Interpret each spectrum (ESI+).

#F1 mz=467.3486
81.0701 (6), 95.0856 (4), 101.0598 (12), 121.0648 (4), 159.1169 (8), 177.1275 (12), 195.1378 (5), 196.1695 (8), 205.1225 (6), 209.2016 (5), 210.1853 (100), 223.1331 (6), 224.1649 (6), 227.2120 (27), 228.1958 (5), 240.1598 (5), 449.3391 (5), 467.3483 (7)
Ion C26H47N2O5+, likely [M+H]+ of C26H46N2O5; structure open. Estimated probability 0.85. Eluted at 8.8 min.
Peak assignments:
  81.0701 C6H9+
  95.0856 C7H11+
  101.0598 C5H9O2+
  121.0648 C8H9O+
  159.1169 C12H15+
  177.1275 C12H17O+
  195.1378 C12H19O2+
  196.1695 C12H22NO+
  205.1225 C13H17O2+
  209.2016 C13H25N2+
  210.1853 C13H24NO+
  223.1331 C13H19O3+
  224.1649 C13H22NO2+
  227.2120 C13H27N2O+
  228.1958 C13H26NO2+
  240.1598 C13H22NO3+
  467.3483 C26H47N2O5+ (precursor)

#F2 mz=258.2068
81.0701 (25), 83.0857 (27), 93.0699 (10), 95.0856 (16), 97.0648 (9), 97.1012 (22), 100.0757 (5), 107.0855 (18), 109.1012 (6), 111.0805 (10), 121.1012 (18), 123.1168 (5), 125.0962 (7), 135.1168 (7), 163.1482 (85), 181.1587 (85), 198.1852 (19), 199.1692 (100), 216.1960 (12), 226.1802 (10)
The ion is C14H28NO3+. Estimated probability 1.00. Eluted at 9.0 min.
Peak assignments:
  81.0701 C6H9+ loss of C8H19NO3
  83.0857 C6H11+ loss of C8H17NO3
  93.0699 C7H9+ loss of C7H19NO3
  95.0856 C7H11+ loss of C7H17NO3
  97.0648 C6H9O+ loss of C8H19NO2
  97.1012 C7H13+ loss of C7H15NO3
  100.0757 C5H10NO+ loss of C9H18O2
  107.0855 C8H11+ loss of C6H17NO3
  109.1012 C8H13+ loss of C6H15NO3
  111.0805 C7H11O+ loss of C7H17NO2
  123.1168 C9H15+ loss of C5H13NO3
  125.0962 C8H13O+ loss of C6H15NO2
  135.1168 C10H15+ loss of C4H13NO3
  163.1482 C12H19+ loss of C2H9NO3
  181.1587 C12H21O+ loss of C2H7NO2
  198.1852 C12H24NO+ loss of C2H4O2
  199.1692 C12H23O2+ loss of C2H5NO
  216.1960 C12H26NO2+ loss of C2H2O
  226.1802 C13H24NO2+ loss of CH4O

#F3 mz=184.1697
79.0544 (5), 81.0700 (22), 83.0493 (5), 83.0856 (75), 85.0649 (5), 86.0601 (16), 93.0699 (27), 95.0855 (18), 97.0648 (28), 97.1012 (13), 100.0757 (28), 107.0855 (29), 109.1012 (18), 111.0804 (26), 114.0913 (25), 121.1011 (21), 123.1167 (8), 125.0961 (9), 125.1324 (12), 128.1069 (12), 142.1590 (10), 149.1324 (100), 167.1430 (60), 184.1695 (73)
The ion is C11H22NO+. Estimated probability 1.00. Eluted at 9.0 min.
Ranked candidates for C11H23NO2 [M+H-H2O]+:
  3-hydroxyundecanamide, CCCCCCCCC(O)CC(N)=O: 5%
  something else: 95%
Peak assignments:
  79.0544 C6H7+ loss of C5H15NO
  81.0700 C6H9+ loss of C5H13NO
  83.0493 C5H7O+ loss of C6H15N
  83.0856 C6H11+ loss of C5H11NO
  85.0649 C5H9O+ loss of C6H13N
  86.0601 C4H8NO+ loss of C7H14
  93.0699 C7H9+ loss of C4H13NO
  95.0855 C7H11+ loss of C4H11NO
  97.0648 C6H9O+ loss of C5H13N
  97.1012 C7H13+ loss of C4H9NO
  100.0757 C5H10NO+ loss of C6H12
  107.0855 C8H11+ loss of C3H11NO
  109.1012 C8H13+ loss of C3H9NO
  111.0804 C7H11O+ loss of C4H11N
  114.0913 C6H12NO+ loss of C5H10
  123.1167 C9H15+ loss of C2H7NO
  125.0961 C8H13O+ loss of C3H9N
  125.1324 C9H17+ loss of C2H5NO
  128.1069 C7H14NO+ loss of C4H8
  142.1590 C9H20N+ loss of C2H2O
  149.1324 C11H17+ loss of H2O + NH3
  167.1430 C11H19O+ loss of NH3
  184.1695 C11H22NO+ (precursor)

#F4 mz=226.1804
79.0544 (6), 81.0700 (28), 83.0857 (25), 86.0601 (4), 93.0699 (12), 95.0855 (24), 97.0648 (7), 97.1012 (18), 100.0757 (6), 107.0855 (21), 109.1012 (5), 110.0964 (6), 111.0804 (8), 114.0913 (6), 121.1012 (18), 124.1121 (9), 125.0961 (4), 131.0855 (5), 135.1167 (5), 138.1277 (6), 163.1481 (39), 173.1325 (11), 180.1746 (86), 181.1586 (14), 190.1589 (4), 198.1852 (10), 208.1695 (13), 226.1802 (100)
Level 3: related to the [M+H-H2O]+ ion of Brassylic acid, O=C(O)CCCCCCCCCCCC(=O)O, with +HN -O (-0.9840 Da). Ion formula C13H24NO2+. Suggests O replaced by NH (such as acid to amide). The formula is firmer than the structure. Eluted at 9.1 min.
Peak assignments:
  79.0544 C6H7+ loss of C7H17NO2
  81.0700 C6H9+ loss of C7H15NO2
  83.0857 C6H11+ loss of C7H13NO2
  93.0699 C7H9+ loss of C6H15NO2
  95.0855 C7H11+ loss of C6H13NO2
  97.0648 C6H9O+ loss of C7H15NO
  97.1012 C7H13+ loss of C6H11NO2
  100.0757 C5H10NO+ loss of C8H14O
  107.0855 C8H11+ loss of C5H13NO2
  109.1012 C8H13+ loss of C5H11NO2
  110.0964 C7H12N+ loss of C6H12O2
  111.0804 C7H11O+ loss of C6H13NO
  114.0913 C6H12NO+ loss of C7H12O
  124.1121 C8H14N+ loss of C5H10O2
  125.0961 C8H13O+ loss of C5H11NO
  131.0855 C10H11+ loss of C3H13NO2
  135.1167 C10H15+ loss of C3H9NO2
  138.1277 C9H16N+ loss of C4H8O2
  163.1481 C12H19+ loss of CH5NO2
  173.1325 C13H17+ loss of 2 H2O + NH3
  180.1746 C12H22N+ loss of CH2O2
  181.1586 C12H21O+ loss of CH3NO
  190.1589 C13H20N+ loss of 2 H2O
  208.1695 C13H22NO+ loss of H2O
  226.1802 C13H24NO2+ (precursor)

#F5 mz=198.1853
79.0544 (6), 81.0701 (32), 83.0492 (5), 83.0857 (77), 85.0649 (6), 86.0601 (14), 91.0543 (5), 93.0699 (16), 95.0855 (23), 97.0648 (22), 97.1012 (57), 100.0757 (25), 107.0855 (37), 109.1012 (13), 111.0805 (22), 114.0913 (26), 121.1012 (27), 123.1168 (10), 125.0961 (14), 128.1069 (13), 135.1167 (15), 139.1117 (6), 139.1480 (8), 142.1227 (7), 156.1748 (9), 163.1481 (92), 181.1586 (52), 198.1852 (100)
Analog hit: 3-hydroxylauric acid | CCCCCCCCCC(O)CC(=O)O | [M+H-H2O]+ | delta -0.9840 | +HN -O. Ion formula C12H24NO+. Most simply O replaced by NH (such as acid to amide), position undetermined. Eluted at 9.1 min.
Peak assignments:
  79.0544 C6H7+ loss of C6H17NO
  81.0701 C6H9+ loss of C6H15NO
  83.0492 C5H7O+ loss of C7H17N
  83.0857 C6H11+ loss of C6H13NO
  85.0649 C5H9O+ loss of C7H15N
  86.0601 C4H8NO+ loss of C8H16
  93.0699 C7H9+ loss of C5H15NO
  95.0855 C7H11+ loss of C5H13NO
  97.0648 C6H9O+ loss of C6H15N
  97.1012 C7H13+ loss of C5H11NO
  100.0757 C5H10NO+ loss of C7H14
  107.0855 C8H11+ loss of C4H13NO
  109.1012 C8H13+ loss of C4H11NO
  111.0805 C7H11O+ loss of C5H13N
  114.0913 C6H12NO+ loss of C6H12
  123.1168 C9H15+ loss of C3H9NO
  125.0961 C8H13O+ loss of C4H11N
  128.1069 C7H14NO+ loss of C5H10
  135.1167 C10H15+ loss of C2H9NO
  139.1117 C9H15O+ loss of C3H9N
  139.1480 C10H19+ loss of C2H5NO
  142.1227 C8H16NO+ loss of C4H8
  163.1481 C12H19+ loss of H2O + NH3
  181.1586 C12H21O+ loss of NH3
  198.1852 C12H24NO+ (precursor)

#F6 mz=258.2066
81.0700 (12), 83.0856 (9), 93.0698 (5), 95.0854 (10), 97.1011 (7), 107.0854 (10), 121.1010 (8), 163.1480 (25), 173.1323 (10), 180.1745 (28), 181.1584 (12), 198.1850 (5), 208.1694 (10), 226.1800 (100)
The ion is C14H28NO3+. Likely class: Fatty Acyls. Estimated probability 1.00. Eluted at 9.1 min.
Peak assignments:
  81.0700 C6H9+ loss of C8H19NO3
  83.0856 C6H11+ loss of C8H17NO3
  93.0698 C7H9+ loss of C7H19NO3
  95.0854 C7H11+ loss of C7H17NO3
  97.1011 C7H13+ loss of C7H15NO3
  107.0854 C8H11+ loss of C6H17NO3
  163.1480 C12H19+ loss of C2H9NO3
  173.1323 C13H17+ loss of CH11NO3
  180.1745 C12H22N+ loss of C2H6O3
  181.1584 C12H21O+ loss of C2H7NO2
  198.1850 C12H24NO+ loss of C2H4O2
  208.1694 C13H22NO+ loss of CH6O2
  226.1800 C13H24NO2+ loss of CH4O

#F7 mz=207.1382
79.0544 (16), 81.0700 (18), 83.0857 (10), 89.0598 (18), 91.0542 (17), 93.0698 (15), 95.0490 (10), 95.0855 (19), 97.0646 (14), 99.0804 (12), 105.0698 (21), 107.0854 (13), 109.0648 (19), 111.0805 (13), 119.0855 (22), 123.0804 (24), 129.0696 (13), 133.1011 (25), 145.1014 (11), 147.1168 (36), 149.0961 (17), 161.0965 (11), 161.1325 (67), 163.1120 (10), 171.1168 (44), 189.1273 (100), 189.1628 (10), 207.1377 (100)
The ion is C13H19O2+. Estimated probability 1.00. Eluted at 9.2 min.
Peak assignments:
  79.0544 C6H7+ loss of C7H12O2
  81.0700 C6H9+ loss of C7H10O2
  83.0857 C6H11+ loss of C7H8O2
  91.0542 C7H7+ loss of C6H12O2
  93.0698 C7H9+ loss of C6H10O2
  95.0490 C6H7O+ loss of C7H12O
  95.0855 C7H11+ loss of C6H8O2
  97.0646 C6H9O+ loss of C7H10O
  99.0804 C6H11O+ loss of C7H8O
  105.0698 C8H9+ loss of C5H10O2
  107.0854 C8H11+ loss of C5H8O2
  109.0648 C7H9O+ loss of C6H10O
  111.0805 C7H11O+ loss of C6H8O
  119.0855 C9H11+ loss of C4H8O2
  123.0804 C8H11O+ loss of C5H8O
  129.0696 C10H9+ loss of C3H10O2
  133.1011 C10H13+ loss of C3H6O2
  145.1014 C11H13+ loss of C2H6O2
  147.1168 C11H15+ loss of C2H4O2
  149.0961 C10H13O+ loss of C3H6O
  161.0965 C11H13O+ loss of C2H6O
  161.1325 C12H17+ loss of CH2O2
  163.1120 C11H15O+ loss of C2H4O
  171.1168 C13H15+ loss of 2 H2O
  189.1273 C13H17O+ loss of H2O
  207.1377 C13H19O2+ (precursor)

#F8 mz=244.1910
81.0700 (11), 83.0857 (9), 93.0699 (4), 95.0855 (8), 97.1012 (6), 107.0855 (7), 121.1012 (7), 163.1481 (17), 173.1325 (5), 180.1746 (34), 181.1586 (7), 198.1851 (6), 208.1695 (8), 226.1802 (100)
Ion C13H26NO3+, likely [M+H]+ of C13H25NO3; structure open. Likely class: Fatty Acyls. Estimated probability 0.99. Eluted at 9.3 min.
Ranked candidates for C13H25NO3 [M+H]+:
  13-amino-13-oxotridecanoic acid, NC(=O)CCCCCCCCCCCC(=O)O (in silico): 21%
  something else: 79%
Peak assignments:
  81.0700 C6H9+ loss of C7H17NO3
  83.0857 C6H11+ loss of C7H15NO3
  93.0699 C7H9+ loss of C6H17NO3
  95.0855 C7H11+ loss of C6H15NO3
  97.1012 C7H13+ loss of C6H13NO3
  107.0855 C8H11+ loss of C5H15NO3
  163.1481 C12H19+ loss of CH7NO3
  173.1325 C13H17+ loss of H9NO3
  180.1746 C12H22N+ loss of CH2O2 + H2O
  181.1586 C12H21O+ loss of CH5NO2
  198.1851 C12H24NO+ loss of CH2O2
  208.1695 C13H22NO+ loss of 2 H2O
  226.1802 C13H24NO2+ loss of H2O

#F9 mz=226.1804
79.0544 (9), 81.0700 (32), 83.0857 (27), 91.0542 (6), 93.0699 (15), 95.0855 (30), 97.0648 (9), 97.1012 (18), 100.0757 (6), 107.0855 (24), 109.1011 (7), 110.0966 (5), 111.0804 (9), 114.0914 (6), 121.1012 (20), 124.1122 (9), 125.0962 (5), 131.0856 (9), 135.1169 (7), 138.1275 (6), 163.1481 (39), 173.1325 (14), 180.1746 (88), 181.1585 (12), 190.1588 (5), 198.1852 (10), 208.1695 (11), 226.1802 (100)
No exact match. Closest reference: Brassylic acid, O=C(O)CCCCCCCCCCCC(=O)O ([M+H-H2O]+ 227.1642), shifted by -0.9840 (+HN -O). Ion formula C13H24NO2+. Probably O replaced by NH (such as acid to amide); the site is not known. The scaffold is a hypothesis. May be an in-source fragment of F8. Eluted at 9.3 min.
Peak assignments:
  79.0544 C6H7+ loss of C7H17NO2
  81.0700 C6H9+ loss of C7H15NO2
  83.0857 C6H11+ loss of C7H13NO2
  91.0542 C7H7+ loss of C6H17NO2
  93.0699 C7H9+ loss of C6H15NO2
  95.0855 C7H11+ loss of C6H13NO2
  97.0648 C6H9O+ loss of C7H15NO
  97.1012 C7H13+ loss of C6H11NO2
  100.0757 C5H10NO+ loss of C8H14O
  107.0855 C8H11+ loss of C5H13NO2
  109.1011 C8H13+ loss of C5H11NO2
  110.0966 C7H12N+ loss of C6H12O2
  111.0804 C7H11O+ loss of C6H13NO
  114.0914 C6H12NO+ loss of C7H12O
  124.1122 C8H14N+ loss of C5H10O2
  125.0962 C8H13O+ loss of C5H11NO
  131.0856 C10H11+ loss of C3H13NO2
  135.1169 C10H15+ loss of C3H9NO2
  138.1275 C9H16N+ loss of C4H8O2
  163.1481 C12H19+ loss of CH5NO2
  173.1325 C13H17+ loss of 2 H2O + NH3
  180.1746 C12H22N+ loss of CH2O2
  181.1585 C12H21O+ loss of CH3NO
  190.1588 C13H20N+ loss of 2 H2O
  208.1695 C13H22NO+ loss of H2O
  226.1802 C13H24NO2+ (precursor)

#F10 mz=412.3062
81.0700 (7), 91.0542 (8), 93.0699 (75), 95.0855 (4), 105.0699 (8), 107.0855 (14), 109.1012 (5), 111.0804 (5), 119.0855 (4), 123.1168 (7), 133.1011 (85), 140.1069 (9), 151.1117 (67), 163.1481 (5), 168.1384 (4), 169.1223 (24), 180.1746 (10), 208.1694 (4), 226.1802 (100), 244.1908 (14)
Ion C23H42NO5+, likely [M+H]+ of C23H41NO5; structure open. Estimated probability 0.84. Eluted at 9.3 min.
Peak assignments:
  81.0700 C6H9+
  91.0542 C7H7+
  93.0699 C7H9+
  95.0855 C7H11+
  105.0699 C8H9+
  107.0855 C8H11+
  109.1012 C8H13+
  111.0804 C7H11O+
  119.0855 C9H11+
  123.1168 C9H15+
  133.1011 C10H13+
  140.1069 C8H14NO+
  151.1117 C10H15O+
  163.1481 C12H19+
  168.1384 C10H18NO+
  169.1223 C10H17O2+
  180.1746 C12H22N+
  208.1694 C13H22NO+
  226.1802 C13H24NO2+ loss of C10H18O3
  244.1908 C13H26NO3+ loss of C10H16O2

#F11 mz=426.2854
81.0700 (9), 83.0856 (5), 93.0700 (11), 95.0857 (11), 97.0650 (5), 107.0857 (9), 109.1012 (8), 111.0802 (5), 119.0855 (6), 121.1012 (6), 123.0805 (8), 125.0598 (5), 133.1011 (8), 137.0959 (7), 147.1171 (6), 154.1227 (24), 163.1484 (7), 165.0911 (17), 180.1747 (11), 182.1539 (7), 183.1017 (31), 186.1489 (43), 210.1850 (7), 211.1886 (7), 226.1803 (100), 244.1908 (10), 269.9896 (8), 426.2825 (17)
Ion C23H40NO6+, likely [M+H]+ of C23H39NO6; structure open. Estimated probability 0.81. Eluted at 9.4 min.
Peak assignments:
  81.0700 C6H9+
  83.0856 C6H11+
  93.0700 C7H9+
  95.0857 C7H11+
  97.0650 C6H9O+
  107.0857 C8H11+
  109.1012 C8H13+
  111.0802 C7H11O+
  119.0855 C9H11+
  123.0805 C8H11O+
  125.0598 C7H9O2+
  133.1011 C10H13+
  137.0959 C9H13O+
  147.1171 C11H15+
  154.1227 C9H16NO+
  163.1484 C12H19+
  165.0911 C10H13O2+
  180.1747 C12H22N+
  182.1539 C11H20NO+
  183.1017 C10H15O3+
  186.1489 C10H20NO2+
  210.1850 C13H24NO+
  226.1803 C13H24NO2+
  244.1908 C13H26NO3+ loss of C10H14O3
  426.2825 C23H40NO6+ (precursor)

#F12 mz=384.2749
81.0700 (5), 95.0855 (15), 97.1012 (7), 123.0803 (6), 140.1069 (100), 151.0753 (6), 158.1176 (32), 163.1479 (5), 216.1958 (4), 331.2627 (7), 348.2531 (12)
Ion C21H38NO5+, likely [M+H]+ of C21H37NO5; structure open. Estimated probability 0.95. Eluted at 9.4 min.
Ranked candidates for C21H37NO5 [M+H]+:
  O=C(O)CCCCCCCCCCCC(=O)NCC1CCC(C(=O)O)CC1 (in silico): 12%
  something else: 88%
Peak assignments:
  81.0700 C6H9+
  95.0855 C7H11+
  97.1012 C7H13+
  123.0803 C8H11O+
  140.1069 C8H14NO+
  151.0753 C9H11O2+
  158.1176 C8H16NO2+
  163.1479 C12H19+
  216.1958 C12H26NO2+ loss of C9H12O3
  348.2531 C21H34NO3+ loss of 2 H2O

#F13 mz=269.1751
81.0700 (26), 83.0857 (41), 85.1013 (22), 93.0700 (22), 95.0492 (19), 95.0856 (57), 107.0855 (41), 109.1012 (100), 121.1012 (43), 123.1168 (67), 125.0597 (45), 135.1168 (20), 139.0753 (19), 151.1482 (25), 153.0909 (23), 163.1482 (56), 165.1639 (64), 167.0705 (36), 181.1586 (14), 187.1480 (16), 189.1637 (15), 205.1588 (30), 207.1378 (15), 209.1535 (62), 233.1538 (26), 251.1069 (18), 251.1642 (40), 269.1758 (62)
The ion is C15H25O4+. Estimated probability 1.00. Eluted at 9.5 min.
Peak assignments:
  81.0700 C6H9+ loss of C9H16O4
  83.0857 C6H11+ loss of C9H14O4
  85.1013 C6H13+ loss of C9H12O4
  93.0700 C7H9+ loss of C8H16O4
  95.0492 C6H7O+ loss of C9H18O3
  95.0856 C7H11+ loss of C8H14O4
  107.0855 C8H11+ loss of C7H14O4
  109.1012 C8H13+ loss of C7H12O4
  123.1168 C9H15+ loss of C6H10O4
  125.0597 C7H9O2+ loss of C8H16O2
  135.1168 C10H15+ loss of C5H10O4
  139.0753 C8H11O2+ loss of C7H14O2
  151.1482 C11H19+ loss of C4H6O4
  153.0909 C9H13O2+ loss of C6H12O2
  163.1482 C12H19+ loss of C3H6O4
  165.1639 C12H21+ loss of C3H4O4
  167.0705 C9H11O3+ loss of C6H14O
  181.1586 C12H21O+ loss of C3H4O3
  187.1480 C14H19+ loss of CH6O4
  189.1637 C14H21+ loss of CH4O4
  205.1588 C14H21O+ loss of CH2O2 + H2O
  207.1378 C13H19O2+ loss of C2H6O2
  209.1535 C13H21O2+ loss of C2H4O2
  233.1538 C15H21O2+ loss of 2 H2O
  251.1642 C15H23O3+ loss of H2O
  269.1758 C15H25O4+ (precursor)

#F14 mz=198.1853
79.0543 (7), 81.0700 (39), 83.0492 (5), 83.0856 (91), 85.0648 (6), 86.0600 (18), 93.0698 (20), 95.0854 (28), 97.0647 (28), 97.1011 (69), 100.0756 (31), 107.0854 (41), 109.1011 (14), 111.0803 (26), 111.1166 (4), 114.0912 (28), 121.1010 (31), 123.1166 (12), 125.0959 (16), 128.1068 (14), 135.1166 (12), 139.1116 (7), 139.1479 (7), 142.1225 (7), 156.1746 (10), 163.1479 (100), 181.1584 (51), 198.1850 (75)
Level 3: related to the [M+H-H2O]+ ion of 3-hydroxylauric acid, CCCCCCCCCC(O)CC(=O)O, with +HN -O (-0.9840 Da). Ion formula C12H24NO+. Likely change: O replaced by NH (such as acid to amide). Eluted at 9.7 min.
Peak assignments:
  79.0543 C6H7+ loss of C6H17NO
  81.0700 C6H9+ loss of C6H15NO
  83.0492 C5H7O+ loss of C7H17N
  83.0856 C6H11+ loss of C6H13NO
  85.0648 C5H9O+ loss of C7H15N
  86.0600 C4H8NO+ loss of C8H16
  93.0698 C7H9+ loss of C5H15NO
  95.0854 C7H11+ loss of C5H13NO
  97.0647 C6H9O+ loss of C6H15N
  97.1011 C7H13+ loss of C5H11NO
  100.0756 C5H10NO+ loss of C7H14
  107.0854 C8H11+ loss of C4H13NO
  109.1011 C8H13+ loss of C4H11NO
  111.0803 C7H11O+ loss of C5H13N
  111.1166 C8H15+ loss of C4H9NO
  114.0912 C6H12NO+ loss of C6H12
  123.1166 C9H15+ loss of C3H9NO
  125.0959 C8H13O+ loss of C4H11N
  128.1068 C7H14NO+ loss of C5H10
  135.1166 C10H15+ loss of C2H9NO
  139.1116 C9H15O+ loss of C3H9N
  139.1479 C10H19+ loss of C2H5NO
  142.1225 C8H16NO+ loss of C4H8
  163.1479 C12H19+ loss of H2O + NH3
  181.1584 C12H21O+ loss of NH3
  198.1850 C12H24NO+ (precursor)

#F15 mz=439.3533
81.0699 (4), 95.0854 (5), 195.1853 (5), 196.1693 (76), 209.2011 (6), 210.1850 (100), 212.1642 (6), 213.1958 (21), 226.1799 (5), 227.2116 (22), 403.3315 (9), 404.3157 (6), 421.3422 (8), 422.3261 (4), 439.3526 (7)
The ion is C25H47N2O4+. Estimated probability 0.94. Eluted at 9.7 min.
Peak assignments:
  81.0699 C6H9+
  95.0854 C7H11+
  195.1853 C12H23N2+
  196.1693 C12H22NO+
  209.2011 C13H25N2+
  210.1850 C13H24NO+
  212.1642 C12H22NO2+
  213.1958 C12H25N2O+
  226.1799 C13H24NO2+
  227.2116 C13H27N2O+
  403.3315 C25H43N2O2+ loss of 2 H2O
  404.3157 C25H42NO3+ loss of H2O + NH3
  421.3422 C25H45N2O3+ loss of H2O
  422.3261 C25H44NO4+ loss of NH3
  439.3526 C25H47N2O4+ (precursor)

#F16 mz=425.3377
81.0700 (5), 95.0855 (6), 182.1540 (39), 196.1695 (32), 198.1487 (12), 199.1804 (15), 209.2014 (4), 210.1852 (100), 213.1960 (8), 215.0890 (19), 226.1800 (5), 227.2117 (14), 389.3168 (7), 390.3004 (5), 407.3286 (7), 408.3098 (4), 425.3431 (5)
Ion C24H45N2O4+, likely [M+H]+ of C24H44N2O4; structure open. Estimated probability 0.70. Eluted at 9.7 min.
Peak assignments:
  81.0700 C6H9+
  95.0855 C7H11+
  182.1540 C11H20NO+
  196.1695 C12H22NO+
  198.1487 C11H20NO2+
  199.1804 C11H23N2O+
  209.2014 C13H25N2+
  210.1852 C13H24NO+
  213.1960 C12H25N2O+
  226.1800 C13H24NO2+ loss of C11H21NO2
  227.2117 C13H27N2O+ loss of C11H18O3
  389.3168 C24H41N2O2+ loss of 2 H2O
  390.3004 C24H40NO3+ loss of H2O + NH3
  408.3098 C24H42NO4+ loss of NH3

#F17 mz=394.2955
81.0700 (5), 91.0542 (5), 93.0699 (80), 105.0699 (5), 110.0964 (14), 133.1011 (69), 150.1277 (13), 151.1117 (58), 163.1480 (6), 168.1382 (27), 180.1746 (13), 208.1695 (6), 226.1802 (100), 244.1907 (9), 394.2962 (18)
The ion is C23H40NO4+. Likely class: Fatty Acyls. Estimated probability 0.97. Eluted at 9.7 min.
Peak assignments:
  81.0700 C6H9+
  91.0542 C7H7+
  93.0699 C7H9+
  105.0699 C8H9+
  110.0964 C7H12N+
  133.1011 C10H13+
  150.1277 C10H16N+
  151.1117 C10H15O+
  163.1480 C12H19+
  168.1382 C10H18NO+
  180.1746 C12H22N+
  208.1695 C13H22NO+ loss of C10H18O3
  226.1802 C13H24NO2+ loss of C10H16O2
  244.1907 C13H26NO3+ loss of C10H14O
  394.2962 C23H40NO4+ (precursor)

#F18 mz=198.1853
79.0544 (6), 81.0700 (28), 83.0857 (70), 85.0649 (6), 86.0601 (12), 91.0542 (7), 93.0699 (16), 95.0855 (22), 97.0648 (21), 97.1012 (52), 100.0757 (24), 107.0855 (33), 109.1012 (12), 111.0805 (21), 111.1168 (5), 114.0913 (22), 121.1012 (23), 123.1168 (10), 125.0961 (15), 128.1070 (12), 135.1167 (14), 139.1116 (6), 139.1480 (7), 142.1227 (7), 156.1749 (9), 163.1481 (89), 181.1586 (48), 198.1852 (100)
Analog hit: 3-hydroxylauric acid | CCCCCCCCCC(O)CC(=O)O | [M+H-H2O]+ | delta -0.9840 | +HN -O. That gives C12H24NO+. Likely change: O replaced by NH (such as acid to amide). Eluted at 9.8 min.
Peak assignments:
  79.0544 C6H7+ loss of C6H17NO
  81.0700 C6H9+ loss of C6H15NO
  83.0857 C6H11+ loss of C6H13NO
  85.0649 C5H9O+ loss of C7H15N
  86.0601 C4H8NO+ loss of C8H16
  93.0699 C7H9+ loss of C5H15NO
  95.0855 C7H11+ loss of C5H13NO
  97.0648 C6H9O+ loss of C6H15N
  97.1012 C7H13+ loss of C5H11NO
  100.0757 C5H10NO+ loss of C7H14
  107.0855 C8H11+ loss of C4H13NO
  109.1012 C8H13+ loss of C4H11NO
  111.0805 C7H11O+ loss of C5H13N
  111.1168 C8H15+ loss of C4H9NO
  114.0913 C6H12NO+ loss of C6H12
  123.1168 C9H15+ loss of C3H9NO
  125.0961 C8H13O+ loss of C4H11N
  128.1070 C7H14NO+ loss of C5H10
  135.1167 C10H15+ loss of C2H9NO
  139.1116 C9H15O+ loss of C3H9N
  139.1480 C10H19+ loss of C2H5NO
  142.1227 C8H16NO+ loss of C4H8
  163.1481 C12H19+ loss of H2O + NH3
  181.1586 C12H21O+ loss of NH3
  198.1852 C12H24NO+ (precursor)

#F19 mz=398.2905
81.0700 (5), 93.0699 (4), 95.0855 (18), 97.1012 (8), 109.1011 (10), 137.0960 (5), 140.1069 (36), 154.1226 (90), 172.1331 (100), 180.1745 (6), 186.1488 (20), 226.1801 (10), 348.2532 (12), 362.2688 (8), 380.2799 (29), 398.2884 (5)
Ion C22H40NO5+, likely [M+H]+ of C22H39NO5; structure open. Estimated probability 0.84. Eluted at 9.9 min.
Peak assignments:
  81.0700 C6H9+
  93.0699 C7H9+
  95.0855 C7H11+
  97.1012 C7H13+
  109.1011 C8H13+
  137.0960 C9H13O+
  140.1069 C8H14NO+
  154.1226 C9H16NO+
  172.1331 C9H18NO2+
  180.1745 C12H22N+
  186.1488 C10H20NO2+
  226.1801 C13H24NO2+ loss of C9H16O3
  348.2532 C21H34NO3+ loss of CH6O2
  362.2688 C22H36NO3+ loss of 2 H2O
  380.2799 C22H38NO4+ loss of H2O
  398.2884 C22H40NO5+ (precursor)

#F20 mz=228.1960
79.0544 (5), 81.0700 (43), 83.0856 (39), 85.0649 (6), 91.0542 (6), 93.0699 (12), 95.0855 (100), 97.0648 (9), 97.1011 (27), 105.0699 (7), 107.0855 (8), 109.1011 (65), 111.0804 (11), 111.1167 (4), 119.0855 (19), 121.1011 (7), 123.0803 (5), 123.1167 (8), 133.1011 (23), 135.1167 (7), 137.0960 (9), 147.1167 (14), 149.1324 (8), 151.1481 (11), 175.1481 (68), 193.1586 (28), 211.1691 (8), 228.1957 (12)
The ion is C13H26NO2+. Likely class: Fatty Acyls. Estimated probability 1.00. Eluted at 10.0 min.
Peak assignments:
  79.0544 C6H7+ loss of C7H19NO2
  81.0700 C6H9+ loss of C7H17NO2
  83.0856 C6H11+ loss of C7H15NO2
  85.0649 C5H9O+ loss of C8H17NO
  91.0542 C7H7+ loss of C6H19NO2
  93.0699 C7H9+ loss of C6H17NO2
  95.0855 C7H11+ loss of C6H15NO2
  97.0648 C6H9O+ loss of C7H17NO
  97.1011 C7H13+ loss of C6H13NO2
  105.0699 C8H9+ loss of C5H17NO2
  107.0855 C8H11+ loss of C5H15NO2
  109.1011 C8H13+ loss of C5H13NO2
  111.0804 C7H11O+ loss of C6H15NO
  111.1167 C8H15+ loss of C5H11NO2
  119.0855 C9H11+ loss of C4H15NO2
  123.0803 C8H11O+ loss of C5H15NO
  123.1167 C9H15+ loss of C4H11NO2
  133.1011 C10H13+ loss of C3H13NO2
  135.1167 C10H15+ loss of C3H11NO2
  147.1167 C11H15+ loss of C2H11NO2
  149.1324 C11H17+ loss of C2H9NO2
  151.1481 C11H19+ loss of C2H7NO2
  175.1481 C13H19+ loss of 2 H2O + NH3
  193.1586 C13H21O+ loss of H2O + NH3
  211.1691 C13H23O2+ loss of NH3
  228.1957 C13H26NO2+ (precursor)

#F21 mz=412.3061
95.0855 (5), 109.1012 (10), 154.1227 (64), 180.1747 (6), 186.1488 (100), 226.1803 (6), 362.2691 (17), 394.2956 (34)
The ion is C23H42NO5+. Estimated probability 0.99. Eluted at 10.1 min.
Peak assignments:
  95.0855 C7H11+
  109.1012 C8H13+
  154.1227 C9H16NO+
  180.1747 C12H22N+
  186.1488 C10H20NO2+
  226.1803 C13H24NO2+ loss of C10H18O3
  362.2691 C22H36NO3+ loss of CH6O2
  394.2956 C23H40NO4+ loss of H2O

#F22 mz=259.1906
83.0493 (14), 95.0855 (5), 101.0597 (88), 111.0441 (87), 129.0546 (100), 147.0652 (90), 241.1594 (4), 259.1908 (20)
Ion C14H27O4+, likely [M+H]+ of C14H26O4; structure open. Estimated probability 1.00. Eluted at 10.1 min.
Peak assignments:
  83.0493 C5H7O+ loss of C9H20O3
  95.0855 C7H11+ loss of C7H16O4
  101.0597 C5H9O2+ loss of C9H18O2
  111.0441 C6H7O2+ loss of C8H20O2
  129.0546 C6H9O3+ loss of C8H18O
  147.0652 C6H11O4+ loss of C8H16
  259.1908 C14H27O4+ (precursor)

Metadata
Source given for the study: environmental samples
MS platform: Q Exactive
Preparation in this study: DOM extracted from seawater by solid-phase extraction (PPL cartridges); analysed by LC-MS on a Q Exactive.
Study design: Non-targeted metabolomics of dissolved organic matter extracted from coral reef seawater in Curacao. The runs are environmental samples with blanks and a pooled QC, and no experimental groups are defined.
Method: Q Exactive LC-MS
Setting: coral reef
Material: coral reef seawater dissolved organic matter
Extract: solid-phase extraction (PPL)
Study: DOM - Curacao Coral Reef
Repository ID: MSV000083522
